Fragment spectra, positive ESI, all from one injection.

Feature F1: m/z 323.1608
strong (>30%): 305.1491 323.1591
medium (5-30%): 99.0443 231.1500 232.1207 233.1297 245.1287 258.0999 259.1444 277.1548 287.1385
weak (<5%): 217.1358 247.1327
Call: C16H23N2O5+; most likely C16H22N2O5 as [M+H]+. No structure assigned. RT = 223 s.
Peaks:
  m/z 323.1591 C16H23N2O5+ (precursor)
  m/z 305.1491 C16H21N2O4+ loss of H2O
  m/z 287.1385 C16H19N2O3+ loss of 2 H2O
  m/z 277.1548 C15H21N2O3+ loss of CH2O2
  m/z 259.1444 C15H19N2O2+ loss of CH2O2 + H2O
  m/z 245.1287 C14H17N2O2+ loss of C2H6O3
  m/z 233.1297 C13H17N2O2+ loss of C3H6O3
  m/z 231.1500 C14H19N2O+ loss of C2H4O4
  m/z 99.0443 C5H7O2+

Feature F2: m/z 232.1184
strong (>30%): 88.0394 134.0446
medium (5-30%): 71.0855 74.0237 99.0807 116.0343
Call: C10H17NO5, seen as [M+H]+. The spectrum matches Asp-C6:0, CCCCCC(=O)NC(CC(=O)O)C(=O)O (MSI level 2). RT = 226 s.
Peaks:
  m/z 134.0446 C4H8NO4+ loss of C6H10O
  m/z 116.0343 C4H6NO3+
  m/z 99.0807 C6H11O+
  m/z 88.0394 C3H6NO2+
  m/z 74.0237 C2H4NO2+
  m/z 71.0855 C5H11+

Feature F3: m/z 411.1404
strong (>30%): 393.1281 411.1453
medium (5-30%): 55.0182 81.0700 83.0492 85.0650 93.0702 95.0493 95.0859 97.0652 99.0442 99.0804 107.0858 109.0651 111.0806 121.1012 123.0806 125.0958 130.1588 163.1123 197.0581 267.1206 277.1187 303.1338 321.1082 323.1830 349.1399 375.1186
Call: Formula only (level 4): C18H22N2O9, [M+H]+. RT = 230 s.
Peaks:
  m/z 393.1281 C18H21N2O8+ loss of H2O
  m/z 375.1186 C18H19N2O7+ loss of 2 H2O
  m/z 349.1399 C17H21N2O6+ loss of CH2O3
  m/z 321.1082 C15H17N2O6+ loss of C3H6O3
  m/z 303.1338 C16H19N2O4+
  m/z 277.1187 C14H17N2O4+
  m/z 163.1123 C11H15O+
  m/z 125.0958 C8H13O+
  m/z 123.0806 C8H11O+
  m/z 121.1012 C9H13+
  m/z 111.0806 C7H11O+
  m/z 109.0651 C7H9O+
  m/z 107.0858 C8H11+
  m/z 99.0804 C6H11O+
  m/z 99.0442 C5H7O2+
  m/z 97.0652 C6H9O+
  m/z 95.0859 C7H11+
  m/z 95.0493 C6H7O+
  m/z 93.0702 C7H9+
  m/z 85.0650 C5H9O+
  m/z 83.0492 C5H7O+
  m/z 81.0700 C6H9+
  m/z 55.0182 C3H3O+

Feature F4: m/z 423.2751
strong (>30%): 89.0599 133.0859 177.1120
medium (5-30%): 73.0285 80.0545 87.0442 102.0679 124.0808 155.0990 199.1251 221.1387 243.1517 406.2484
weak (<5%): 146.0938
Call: No confident match or formula. RT = 234 s

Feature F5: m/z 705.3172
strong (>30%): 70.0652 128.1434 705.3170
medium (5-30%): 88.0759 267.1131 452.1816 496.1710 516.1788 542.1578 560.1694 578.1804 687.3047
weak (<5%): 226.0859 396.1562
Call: Level 4: C39H45FN2O9 | [M+H]+. RT = 234 s.
Peaks:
  m/z 705.3170 C39H46FN2O9+ (precursor)
  m/z 687.3047 C39H44FN2O8+ loss of H2O
  m/z 578.1804 C31H29FNO9+
  m/z 560.1694 C31H27FNO8+
  m/z 542.1578 C31H26O9+•
  m/z 496.1710 C27H28O9+•
  m/z 226.0859 C14H12NO2+
  m/z 128.1434 C8H18N+
  m/z 88.0759 C4H10NO+
  m/z 70.0652 C4H8N+

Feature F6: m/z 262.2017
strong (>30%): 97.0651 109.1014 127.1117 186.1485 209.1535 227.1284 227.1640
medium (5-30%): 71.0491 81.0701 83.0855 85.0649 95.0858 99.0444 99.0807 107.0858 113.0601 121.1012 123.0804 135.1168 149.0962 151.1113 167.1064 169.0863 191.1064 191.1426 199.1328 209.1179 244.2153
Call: Ion formula C13H28NO4+; adduct and structure open. RT = 238 s.
Peaks:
  m/z 227.1640 C13H23O3+ loss of H2O + NH3
  m/z 209.1535 C13H21O2+ loss of 2 H2O + NH3
  m/z 199.1328 C11H19O3+ loss of C2H9NO
  m/z 191.1426 C13H19O+ loss of H9NO3
  m/z 186.1485 C10H20NO2+ loss of C3H8O2
  m/z 167.1064 C10H15O2+ loss of C3H13NO2
  m/z 151.1113 C10H15O+
  m/z 149.0962 C10H13O+
  m/z 135.1168 C10H15+
  m/z 127.1117 C8H15O+
  m/z 123.0804 C8H11O+
  m/z 121.1012 C9H13+
  m/z 113.0601 C6H9O2+
  m/z 109.1014 C8H13+
  m/z 107.0858 C8H11+
  m/z 99.0807 C6H11O+
  m/z 99.0444 C5H7O2+
  m/z 97.0651 C6H9O+
  m/z 95.0858 C7H11+
  m/z 85.0649 C5H9O+
  m/z 83.0855 C6H11+
  m/z 81.0701 C6H9+
  m/z 71.0491 C4H7O+

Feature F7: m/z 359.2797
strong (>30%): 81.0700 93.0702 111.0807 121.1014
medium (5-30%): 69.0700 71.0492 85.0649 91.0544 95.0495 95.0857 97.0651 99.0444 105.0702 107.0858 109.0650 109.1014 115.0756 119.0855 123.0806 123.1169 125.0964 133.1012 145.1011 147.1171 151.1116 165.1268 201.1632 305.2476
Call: C20H39O5+; most likely C20H38O5 as [M+H]+. No structure assigned. RT = 239 s.
Peaks:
  m/z 305.2476 C20H33O2+ loss of 3 H2O
  m/z 165.1268 C11H17O+
  m/z 151.1116 C10H15O+
  m/z 147.1171 C11H15+
  m/z 145.1011 C11H13+
  m/z 133.1012 C10H13+
  m/z 125.0964 C8H13O+
  m/z 123.1169 C9H15+
  m/z 123.0806 C8H11O+
  m/z 121.1014 C9H13+
  m/z 119.0855 C9H11+
  m/z 115.0756 C6H11O2+
  m/z 111.0807 C7H11O+
  m/z 109.1014 C8H13+
  m/z 109.0650 C7H9O+
  m/z 107.0858 C8H11+
  m/z 105.0702 C8H9+
  m/z 99.0444 C5H7O2+
  m/z 97.0651 C6H9O+
  m/z 95.0857 C7H11+
  m/z 95.0495 C6H7O+
  m/z 93.0702 C7H9+
  m/z 91.0544 C7H7+
  m/z 85.0649 C5H9O+
  m/z 81.0700 C6H9+
  m/z 71.0492 C4H7O+
  m/z 69.0700 C5H9+

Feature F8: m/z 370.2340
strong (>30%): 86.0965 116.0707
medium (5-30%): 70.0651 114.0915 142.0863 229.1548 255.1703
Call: C18H32N3O5+; most likely C18H31N3O5 as [M+H]+. No structure assigned. Class: Carboxylic acids and derivatives. RT = 245 s.
Peaks:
  m/z 255.1703 C13H23N2O3+
  m/z 229.1548 C11H21N2O3+
  m/z 142.0863 C7H12NO2+
  m/z 116.0707 C5H10NO2+
  m/z 114.0915 C6H12NO+
  m/z 86.0965 C5H12N+
  m/z 70.0651 C4H8N+

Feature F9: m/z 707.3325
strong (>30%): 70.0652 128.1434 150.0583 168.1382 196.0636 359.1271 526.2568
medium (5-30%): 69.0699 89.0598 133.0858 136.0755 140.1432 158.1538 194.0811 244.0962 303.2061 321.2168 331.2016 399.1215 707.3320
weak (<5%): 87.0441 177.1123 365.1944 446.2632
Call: C34H51N4O10S+; most likely C34H50N4O10S as [M+H]+. No structure assigned. Class: Peptidomimetics. RT = 253 s.
Peaks:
  m/z 707.3320 C34H51N4O10S+ (precursor)
  m/z 399.1215 C17H23N2O7S+
  m/z 331.2016 C19H27N2O3+
  m/z 321.2168 C18H29N2O3+
  m/z 303.2061 C18H27N2O2+
  m/z 196.0636 C6H14NO4S+
  m/z 194.0811 C10H12NO3+
  m/z 168.1382 C10H18NO+
  m/z 158.1538 C9H20NO+
  m/z 150.0583 C5H12NO2S+
  m/z 140.1432 C9H18N+
  m/z 136.0755 C8H10NO+
  m/z 128.1434 C8H18N+
  m/z 87.0441 C4H7O2+
  m/z 70.0652 C4H8N+
  m/z 69.0699 C5H9+
Ranked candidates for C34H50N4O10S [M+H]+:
  CCCCCCCC(N)C(O)C(=O)NC(Cc1ccc(O)cc1)C(=O)N(C)C(CCS(C)(=O)=O)C(=O)NC(Cc1ccc(O)cc1)C(=O)O (in silico), p=0.21
  none of these, p=0.79

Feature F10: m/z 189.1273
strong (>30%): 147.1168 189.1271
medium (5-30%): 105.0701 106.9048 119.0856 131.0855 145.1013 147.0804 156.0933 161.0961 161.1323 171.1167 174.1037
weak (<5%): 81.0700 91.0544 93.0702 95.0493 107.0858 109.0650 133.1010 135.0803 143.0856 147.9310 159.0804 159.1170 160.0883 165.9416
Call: Ion formula C13H17O+; adduct and structure open. RT = 255 s.
Peaks:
  m/z 189.1271 C13H17O+ (precursor)
  m/z 174.1037 C12H14O+•
  m/z 171.1167 C13H15+ loss of H2O
  m/z 161.1323 C12H17+ loss of CO
  m/z 161.0961 C11H13O+ loss of C2H4
  m/z 159.1170 C12H15+ loss of CH2O
  m/z 159.0804 C11H11O+ loss of C2H6
  m/z 156.0933 C12H12+•
  m/z 147.1168 C11H15+ loss of C2H2O
  m/z 147.0804 C10H11O+ loss of C3H6
  m/z 145.1013 C11H13+ loss of C2H4O
  m/z 143.0856 C11H11+ loss of C2H6O
  m/z 135.0803 C9H11O+ loss of C4H6
  m/z 133.1010 C10H13+ loss of C3H4O
  m/z 131.0855 C10H11+ loss of C3H6O
  m/z 119.0856 C9H11+ loss of C4H6O
  m/z 109.0650 C7H9O+ loss of C6H8
  m/z 107.0858 C8H11+ loss of C5H6O
  m/z 105.0701 C8H9+ loss of C5H8O
  m/z 95.0493 C6H7O+ loss of C7H10
  m/z 93.0702 C7H9+ loss of C6H8O
  m/z 91.0544 C7H7+ loss of C6H10O
  m/z 81.0700 C6H9+

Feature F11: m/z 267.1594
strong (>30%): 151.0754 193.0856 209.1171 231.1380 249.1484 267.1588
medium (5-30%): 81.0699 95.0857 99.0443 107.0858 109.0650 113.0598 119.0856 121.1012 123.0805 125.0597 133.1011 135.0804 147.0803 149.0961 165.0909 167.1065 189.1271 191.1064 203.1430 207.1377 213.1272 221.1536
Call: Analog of parthenolide (C=C1C(=O)OC2C1CCC(C)=CCCC1(C)OC21); mass difference +18.0106, +H2O. 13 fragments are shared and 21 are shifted. Ion formula C15H23O4+. The scaffold is a hypothesis. RT = 256 s.
Peaks:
  m/z 267.1588 C15H23O4+ (precursor)
  m/z 249.1484 C15H21O3+ loss of H2O
  m/z 231.1380 C15H19O2+ loss of 2 H2O
  m/z 221.1536 C14H21O2+ loss of CH2O2
  m/z 213.1272 C15H17O+ loss of 3 H2O
  m/z 209.1171 C12H17O3+ loss of C3H6O
  m/z 207.1377 C13H19O2+ loss of C2H4O2
  m/z 203.1430 C14H19O+ loss of CH2O2 + H2O
  m/z 193.0856 C11H13O3+ loss of C4H10O
  m/z 191.1064 C12H15O2+ loss of C3H8O2
  m/z 189.1271 C13H17O+ loss of C2H6O3
  m/z 165.0909 C10H13O2+
  m/z 151.0754 C9H11O2+
  m/z 149.0961 C10H13O+
  m/z 147.0803 C10H11O+
  m/z 135.0804 C9H11O+
  m/z 133.1011 C10H13+
  m/z 123.0805 C8H11O+
  m/z 121.1012 C9H13+
  m/z 119.0856 C9H11+
  m/z 113.0598 C6H9O2+
  m/z 109.0650 C7H9O+
  m/z 107.0858 C8H11+
  m/z 95.0857 C7H11+
  m/z 81.0699 C6H9+

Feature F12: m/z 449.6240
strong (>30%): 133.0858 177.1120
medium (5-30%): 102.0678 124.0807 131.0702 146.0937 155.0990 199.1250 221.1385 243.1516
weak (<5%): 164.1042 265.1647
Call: No annotation. RT = 259 s

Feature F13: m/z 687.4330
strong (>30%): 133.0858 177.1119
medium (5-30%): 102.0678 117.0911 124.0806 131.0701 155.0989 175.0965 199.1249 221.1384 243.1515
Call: No confident match or formula. RT = 261 s

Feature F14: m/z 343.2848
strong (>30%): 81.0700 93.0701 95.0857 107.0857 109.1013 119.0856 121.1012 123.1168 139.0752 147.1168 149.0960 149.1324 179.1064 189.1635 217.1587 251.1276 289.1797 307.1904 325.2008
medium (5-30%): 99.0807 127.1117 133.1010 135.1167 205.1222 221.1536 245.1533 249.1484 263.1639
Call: C20H39O4+; most likely C20H38O4 as [M+H]+. No structure assigned. RT = 262 s.
Peaks:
  m/z 179.1064 C11H15O2+
  m/z 149.1324 C11H17+
  m/z 149.0960 C10H13O+
  m/z 147.1168 C11H15+
  m/z 139.0752 C8H11O2+
  m/z 135.1167 C10H15+
  m/z 133.1010 C10H13+
  m/z 127.1117 C8H15O+
  m/z 123.1168 C9H15+
  m/z 121.1012 C9H13+
  m/z 119.0856 C9H11+
  m/z 109.1013 C8H13+
  m/z 107.0857 C8H11+
  m/z 99.0807 C6H11O+
  m/z 95.0857 C7H11+
  m/z 93.0701 C7H9+
  m/z 81.0700 C6H9+

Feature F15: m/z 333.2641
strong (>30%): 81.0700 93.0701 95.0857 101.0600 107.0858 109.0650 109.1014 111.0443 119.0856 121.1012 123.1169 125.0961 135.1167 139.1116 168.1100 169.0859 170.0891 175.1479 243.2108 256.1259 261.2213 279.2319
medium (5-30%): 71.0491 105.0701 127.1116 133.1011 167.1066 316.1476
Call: Ion formula C18H37O5+; adduct and structure open. Class: Fatty Acyls. RT = 262 s.
Peaks:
  m/z 279.2319 C18H31O2+ loss of 3 H2O
  m/z 261.2213 C18H29O+ loss of H8O4
  m/z 243.2108 C18H27+ loss of H10O5
  m/z 175.1479 C13H19+
  m/z 169.0859 C9H13O3+
  m/z 167.1066 C10H15O2+
  m/z 139.1116 C9H15O+
  m/z 135.1167 C10H15+
  m/z 133.1011 C10H13+
  m/z 127.1116 C8H15O+
  m/z 125.0961 C8H13O+
  m/z 123.1169 C9H15+
  m/z 121.1012 C9H13+
  m/z 119.0856 C9H11+
  m/z 111.0443 C6H7O2+
  m/z 109.1014 C8H13+
  m/z 109.0650 C7H9O+
  m/z 107.0858 C8H11+
  m/z 105.0701 C8H9+
  m/z 101.0600 C5H9O2+
  m/z 95.0857 C7H11+
  m/z 93.0701 C7H9+
  m/z 81.0700 C6H9+
  m/z 71.0491 C4H7O+
Ranked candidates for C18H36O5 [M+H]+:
  Isophloionolic acid, O=C(O)CCCCCCCC(O)C(O)CCCCCCCCO, p=0.14
  8,12,15-trihydroxyoctadecanoic acid, CCCC(O)CCC(O)CCCC(O)CCCCCCC(=O)O, p=0.03
  none of these, p=0.83

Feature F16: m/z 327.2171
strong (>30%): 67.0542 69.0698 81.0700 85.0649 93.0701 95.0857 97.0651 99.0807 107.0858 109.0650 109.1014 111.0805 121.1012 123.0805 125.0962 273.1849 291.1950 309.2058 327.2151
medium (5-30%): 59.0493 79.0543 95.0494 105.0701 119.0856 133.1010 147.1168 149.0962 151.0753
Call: Ion formula C18H31O5+; adduct and structure open. RT = 263 s.
Peaks:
  m/z 327.2151 C18H31O5+ (precursor)
  m/z 309.2058 C18H29O4+ loss of H2O
  m/z 291.1950 C18H27O3+ loss of 2 H2O
  m/z 273.1849 C18H25O2+ loss of 3 H2O
  m/z 151.0753 C9H11O2+
  m/z 149.0962 C10H13O+
  m/z 147.1168 C11H15+
  m/z 133.1010 C10H13+
  m/z 125.0962 C8H13O+
  m/z 123.0805 C8H11O+
  m/z 121.1012 C9H13+
  m/z 119.0856 C9H11+
  m/z 111.0805 C7H11O+
  m/z 109.1014 C8H13+
  m/z 109.0650 C7H9O+
  m/z 107.0858 C8H11+
  m/z 105.0701 C8H9+
  m/z 99.0807 C6H11O+
  m/z 97.0651 C6H9O+
  m/z 95.0857 C7H11+
  m/z 95.0494 C6H7O+
  m/z 93.0701 C7H9+
  m/z 85.0649 C5H9O+
  m/z 81.0700 C6H9+
  m/z 79.0543 C6H7+
  m/z 69.0698 C5H9+
  m/z 67.0542 C5H7+
  m/z 59.0493 C3H7O+

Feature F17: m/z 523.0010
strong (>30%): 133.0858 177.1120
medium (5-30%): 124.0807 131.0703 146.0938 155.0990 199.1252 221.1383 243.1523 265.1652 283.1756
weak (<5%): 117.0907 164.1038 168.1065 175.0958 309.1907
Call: No annotation. RT = 266 s

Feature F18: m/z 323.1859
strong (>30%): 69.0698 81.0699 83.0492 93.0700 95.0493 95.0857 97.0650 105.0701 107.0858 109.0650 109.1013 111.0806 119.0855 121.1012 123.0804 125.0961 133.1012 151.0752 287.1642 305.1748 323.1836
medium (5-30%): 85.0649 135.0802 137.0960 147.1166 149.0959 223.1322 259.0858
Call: Ion formula C18H27O5+; adduct and structure open. RT = 276 s.
Peaks:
  m/z 323.1836 C18H27O5+ (precursor)
  m/z 305.1748 C18H25O4+ loss of H2O
  m/z 287.1642 C18H23O3+ loss of 2 H2O
  m/z 223.1322 C13H19O3+
  m/z 151.0752 C9H11O2+
  m/z 149.0959 C10H13O+
  m/z 147.1166 C11H15+
  m/z 137.0960 C9H13O+
  m/z 135.0802 C9H11O+
  m/z 133.1012 C10H13+
  m/z 125.0961 C8H13O+
  m/z 123.0804 C8H11O+
  m/z 121.1012 C9H13+
  m/z 119.0855 C9H11+
  m/z 111.0806 C7H11O+
  m/z 109.1013 C8H13+
  m/z 109.0650 C7H9O+
  m/z 107.0858 C8H11+
  m/z 105.0701 C8H9+
  m/z 97.0650 C6H9O+
  m/z 95.0857 C7H11+
  m/z 95.0493 C6H7O+
  m/z 93.0700 C7H9+
  m/z 85.0649 C5H9O+
  m/z 83.0492 C5H7O+
  m/z 81.0699 C6H9+
  m/z 69.0698 C5H9+

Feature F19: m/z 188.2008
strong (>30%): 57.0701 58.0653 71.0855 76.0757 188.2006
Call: C11H26NO+; most likely C11H25NO as [M+H]+. No structure assigned. Class: Organonitrogen compounds. RT = 280 s.
Peaks:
  m/z 188.2006 C11H26NO+ (precursor)
  m/z 76.0757 C3H10NO+
  m/z 71.0855 C5H11+
  m/z 58.0653 C3H8N+
  m/z 57.0701 C4H9+

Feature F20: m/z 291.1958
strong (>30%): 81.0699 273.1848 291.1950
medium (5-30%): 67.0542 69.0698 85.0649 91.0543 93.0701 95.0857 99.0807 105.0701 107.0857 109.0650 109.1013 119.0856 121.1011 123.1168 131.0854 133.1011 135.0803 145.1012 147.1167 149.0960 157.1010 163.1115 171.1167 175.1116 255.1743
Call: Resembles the [M+H-H2O]+ spectrum of FA 18:4;O (m/z 275.2006); the precursor differs by +O. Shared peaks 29, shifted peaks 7. Ion formula C18H27O3+. Likely change: an extra oxygen (hydroxylated or oxidized form). Treat the relationship as a lead only. RT = 281 s.
Peaks:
  m/z 291.1950 C18H27O3+ (precursor)
  m/z 273.1848 C18H25O2+ loss of H2O
  m/z 175.1116 C12H15O+
  m/z 171.1167 C13H15+
  m/z 163.1115 C11H15O+
  m/z 157.1010 C12H13+
  m/z 149.0960 C10H13O+
  m/z 147.1167 C11H15+
  m/z 145.1012 C11H13+
  m/z 135.0803 C9H11O+
  m/z 133.1011 C10H13+
  m/z 131.0854 C10H11+
  m/z 123.1168 C9H15+
  m/z 121.1011 C9H13+
  m/z 119.0856 C9H11+
  m/z 109.1013 C8H13+
  m/z 109.0650 C7H9O+
  m/z 107.0857 C8H11+
  m/z 105.0701 C8H9+
  m/z 99.0807 C6H11O+
  m/z 95.0857 C7H11+
  m/z 93.0701 C7H9+
  m/z 91.0543 C7H7+
  m/z 85.0649 C5H9O+
  m/z 81.0699 C6H9+
  m/z 69.0698 C5H9+
  m/z 67.0542 C5H7+

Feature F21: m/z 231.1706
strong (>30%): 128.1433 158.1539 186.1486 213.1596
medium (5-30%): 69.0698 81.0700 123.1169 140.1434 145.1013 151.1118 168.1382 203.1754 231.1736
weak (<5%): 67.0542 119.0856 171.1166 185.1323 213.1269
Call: C11H23N2O3+; most likely C11H22N2O3 as [M+H]+. No structure assigned. Class: Carboxylic acids and derivatives. RT = 281 s.
Peaks:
  m/z 213.1596 C11H21N2O2+ loss of H2O
  m/z 203.1754 C10H23N2O2+ loss of CO
  m/z 186.1486 C10H20NO2+ loss of CH3NO
  m/z 168.1382 C10H18NO+ loss of CH5NO2
  m/z 158.1539 C9H20NO+ loss of C2H3NO2
  m/z 151.1118 C10H15O+ loss of CH8N2O2
  m/z 140.1434 C9H18N+ loss of C2H5NO3
  m/z 128.1433 C8H18N+
  m/z 123.1169 C9H15+
  m/z 119.0856 C9H11+
  m/z 81.0700 C6H9+
  m/z 69.0698 C5H9+
  m/z 67.0542 C5H7+

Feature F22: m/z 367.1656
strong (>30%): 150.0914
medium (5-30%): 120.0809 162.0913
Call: Ion formula C21H23N2O4+; adduct and structure open. RT = 290 s.
Peaks:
  m/z 162.0913 C10H12NO+
  m/z 150.0914 C9H12NO+
  m/z 120.0809 C8H10N+

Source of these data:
Source given for the study: Cyanobacteria
MS platform: Q Exactive
Preparation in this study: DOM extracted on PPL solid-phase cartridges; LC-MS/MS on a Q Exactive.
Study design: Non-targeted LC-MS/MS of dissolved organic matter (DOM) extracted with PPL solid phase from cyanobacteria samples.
Extract: PPL solid phase extraction
Material: dissolved organic matter PPL extract
Title: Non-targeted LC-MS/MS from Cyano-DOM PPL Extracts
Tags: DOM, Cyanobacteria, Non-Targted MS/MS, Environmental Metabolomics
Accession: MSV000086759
